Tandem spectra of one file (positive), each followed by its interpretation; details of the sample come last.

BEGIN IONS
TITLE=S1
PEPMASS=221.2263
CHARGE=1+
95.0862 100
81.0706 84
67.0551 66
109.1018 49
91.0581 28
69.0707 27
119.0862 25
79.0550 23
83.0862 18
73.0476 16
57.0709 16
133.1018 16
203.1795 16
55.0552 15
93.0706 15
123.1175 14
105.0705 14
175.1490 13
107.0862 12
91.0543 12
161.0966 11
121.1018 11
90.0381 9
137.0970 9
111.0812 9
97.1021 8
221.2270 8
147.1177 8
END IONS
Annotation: The ion is C16H29+. Observed at 7 s.
Peaks: 55.0552: C4H7+ | 57.0709: C4H9+ | 67.0551: C5H7+ | 69.0707: C5H9+ | 79.0550: C6H7+ | 81.0706: C6H9+ | 83.0862: C6H11+ | 93.0706: C7H9+ | 95.0862: C7H11+ | 97.1021: C7H13+ | 107.0862: C8H11+ | 109.1018: C8H13+ | 121.1018: C9H13+ | 123.1175: C9H15+ (C7H14 lost) | 221.2270: C16H29+ (precursor)

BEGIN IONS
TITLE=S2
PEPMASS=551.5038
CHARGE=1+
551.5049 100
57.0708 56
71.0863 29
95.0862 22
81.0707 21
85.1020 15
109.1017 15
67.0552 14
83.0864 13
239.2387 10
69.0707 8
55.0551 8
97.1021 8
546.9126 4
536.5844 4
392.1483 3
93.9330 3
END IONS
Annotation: The ion is C35H67O4+. Class: Glycerolipids. Observed at 7 s.
Peaks: 55.0551: C4H7+ | 57.0708: C4H9+ | 67.0552: C5H7+ | 69.0707: C5H9+ | 71.0863: C5H11+ | 81.0707: C6H9+ | 83.0864: C6H11+ | 85.1020: C6H13+ | 95.0862: C7H11+ | 97.1021: C7H13+ | 109.1017: C8H13+ | 239.2387: C16H31O+ | 551.5049: C35H67O4+ (precursor)

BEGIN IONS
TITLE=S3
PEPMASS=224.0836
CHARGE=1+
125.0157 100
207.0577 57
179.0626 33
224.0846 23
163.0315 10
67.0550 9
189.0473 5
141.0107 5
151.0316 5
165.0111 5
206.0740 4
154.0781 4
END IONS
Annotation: Putatively Norketamine (C12H14ClNO, [M+H]+): NC1(c2ccccc2Cl)CCCCC1=O. (Benzene and substituted derivatives). Observed at 11 s.
Peaks: 67.0550: C5H7+ | 125.0157: C7H6Cl+ chlorobenzyl | 141.0107: C7H6ClO+ (C5H9N lost) | 151.0316: C9H8Cl+ (C3H7NO lost) | 163.0315: C10H8Cl+ (C2H7NO lost) | 165.0111: C9H6ClO+ (C3H9N lost) | 179.0626: C11H12Cl+ (CH3NO lost) | 189.0473: C12H10Cl+ (H2O + NH3 lost) | 206.0740: C12H13ClN+ (H2O lost) | 207.0577: C12H12ClO+ (NH3 lost) | 224.0846: C12H15ClNO+ (precursor)

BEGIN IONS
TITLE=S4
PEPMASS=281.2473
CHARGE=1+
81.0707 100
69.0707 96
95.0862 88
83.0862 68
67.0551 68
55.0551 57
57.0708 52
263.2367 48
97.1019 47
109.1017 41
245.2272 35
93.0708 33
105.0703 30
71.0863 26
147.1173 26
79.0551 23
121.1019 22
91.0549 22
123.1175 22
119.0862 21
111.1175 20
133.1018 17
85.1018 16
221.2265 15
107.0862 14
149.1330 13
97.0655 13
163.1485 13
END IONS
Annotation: The ion is C18H33O2+. Class: Fatty Acyls. Observed at 11 s.
Peaks: 55.0551: C4H7+ | 57.0708: C4H9+ | 67.0551: C5H7+ | 69.0707: C5H9+ | 71.0863: C5H11+ | 79.0551: C6H7+ | 81.0707: C6H9+ | 83.0862: C6H11+ | 85.1018: C6H13+ | 91.0549: C7H7+ | 93.0708: C7H9+ | 95.0862: C7H11+ | 97.0655: C6H9O+ | 97.1019: C7H13+ | 105.0703: C8H9+ | 107.0862: C8H11+ | 109.1017: C8H13+ | 111.1175: C8H15+ | 119.0862: C9H11+ | 121.1019: C9H13+ | 123.1175: C9H15+ | 133.1018: C10H13+ | 147.1173: C11H15+ | 149.1330: C11H17+ | 163.1485: C12H19+ | 245.2272: C18H29+ (2 H2O lost)

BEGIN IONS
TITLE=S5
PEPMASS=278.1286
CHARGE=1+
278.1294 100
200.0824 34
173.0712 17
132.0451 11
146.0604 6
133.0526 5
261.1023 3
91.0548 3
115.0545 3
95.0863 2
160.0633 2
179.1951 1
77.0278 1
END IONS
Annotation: Level 3: C17H15N3O | [M+H]+ | Coelenteramine or isomer | Nc1ncc(-c2ccc(O)cc2)nc1Cc1ccccc1. Compound class: Phenols. Observed at 8 s.
Peaks: 132.0451: C8H6NO+ | 146.0604: C9H8NO+ | 173.0712: C10H9N2O+ | 200.0824: C11H10N3O+ (C6H6 lost) | 278.1294: C17H16N3O+ (precursor)

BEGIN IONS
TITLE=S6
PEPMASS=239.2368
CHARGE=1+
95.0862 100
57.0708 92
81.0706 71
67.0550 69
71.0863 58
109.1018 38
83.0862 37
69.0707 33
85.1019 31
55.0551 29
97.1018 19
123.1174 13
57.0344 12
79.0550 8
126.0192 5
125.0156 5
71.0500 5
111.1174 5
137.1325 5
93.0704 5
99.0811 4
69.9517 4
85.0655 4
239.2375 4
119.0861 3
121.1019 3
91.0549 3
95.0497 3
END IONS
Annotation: The ion is C16H31O+. Class: Fatty Acyls. Observed at 12 s.
Peaks: 55.0551: C4H7+ | 57.0344: C3H5O+ | 57.0708: C4H9+ | 67.0550: C5H7+ | 69.0707: C5H9+ | 71.0500: C4H7O+ | 71.0863: C5H11+ | 79.0550: C6H7+ | 81.0706: C6H9+ | 83.0862: C6H11+ | 85.1019: C6H13+ | 93.0704: C7H9+ | 95.0862: C7H11+ | 97.1018: C7H13+ | 99.0811: C6H11O+ | 109.1018: C8H13+ | 111.1174: C8H15+ | 123.1174: C9H15+ | 137.1325: C10H17+ | 239.2375: C16H31O+ (precursor)

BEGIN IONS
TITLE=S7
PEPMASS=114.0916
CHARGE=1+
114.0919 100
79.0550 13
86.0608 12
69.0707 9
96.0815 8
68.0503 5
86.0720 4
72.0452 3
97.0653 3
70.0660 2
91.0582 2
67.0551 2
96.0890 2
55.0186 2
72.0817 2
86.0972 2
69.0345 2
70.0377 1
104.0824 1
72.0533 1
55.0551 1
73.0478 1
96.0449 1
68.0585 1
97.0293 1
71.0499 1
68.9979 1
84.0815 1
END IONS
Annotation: The ion is C6H12NO+. Observed at 10 s.
Peaks: 55.0186: C3H3O+ (C3H9N lost) | 55.0551: C4H7+ (C2H5NO lost) | 67.0551: C5H7+ (CH5NO lost) | 68.0503: C4H6N+ (C2H6O lost) | 69.0345: C4H5O+ (C2H7N lost) | 69.0707: C5H9+ (CH3NO lost) | 70.0660: C4H8N+ (C2H4O lost) | 71.0499: C4H7O+ (C2H5N lost) | 72.0452: C3H6NO+ (C3H6 lost) | 72.0817: C4H10N+ (C2H2O lost) | 79.0550: C6H7+ (H2O + NH3 lost) | 84.0815: C5H10N+ (CH2O lost) | 86.0608: C4H8NO+ (C2H4 lost) | 86.0972: C5H12N+ (CO lost) | 96.0815: C6H10N+ (H2O lost) | 97.0653: C6H9O+ (NH3 lost) | 114.0919: C6H12NO+ (precursor)

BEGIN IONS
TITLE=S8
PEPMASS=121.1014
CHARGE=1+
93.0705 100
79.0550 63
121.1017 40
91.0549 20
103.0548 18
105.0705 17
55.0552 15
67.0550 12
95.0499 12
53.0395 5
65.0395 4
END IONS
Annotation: The ion is C9H13+. Observed at 9 s.
Peaks: 53.0395: C4H5+ (C5H8 lost) | 55.0552: C4H7+ (C5H6 lost) | 67.0550: C5H7+ (C4H6 lost) | 79.0550: C6H7+ (C3H6 lost) | 91.0549: C7H7+ (C2H6 lost) | 93.0705: C7H9+ (C2H4 lost) | 105.0705: C8H9+ (CH4 lost) | 121.1017: C9H13+ (precursor)
Ranked candidates for C9H14O [M+H-H2O]+: cyclonona-2,6-dien-1-ol, OC1C=CCCC=CCC1 (0.06) | nona-3,5,7-trien-2-ol, CC=CC=CC=CC(C)O (0.03) | other (0.91)

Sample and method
Mass spectrometer: Q Exactive Plus
Sample: run type: pooled QC; method: C8 reverse phase, positive polarity, ddMS2, Q Exactive Plus
Data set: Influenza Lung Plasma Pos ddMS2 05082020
